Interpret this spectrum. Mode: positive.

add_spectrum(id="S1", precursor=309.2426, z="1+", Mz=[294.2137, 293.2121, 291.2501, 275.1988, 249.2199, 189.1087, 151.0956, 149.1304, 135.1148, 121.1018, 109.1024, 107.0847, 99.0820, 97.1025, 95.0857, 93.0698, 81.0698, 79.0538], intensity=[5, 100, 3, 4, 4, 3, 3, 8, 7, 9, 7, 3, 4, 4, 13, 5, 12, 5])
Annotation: The ion is C19H33O3+. Elutes at 5.5 min.
Peak formulas, by exact mass: m/z 79.0538 C6H7+; m/z 81.0698 C6H9+; m/z 93.0698 C7H9+; m/z 95.0857 C7H11+; m/z 121.1018 C9H13+; m/z 293.2121 C18H29O3+ (CH4 lost)

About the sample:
Source: Homo sapiens
MS platform: maXis
Material: feces
Title: Danone fermentation study
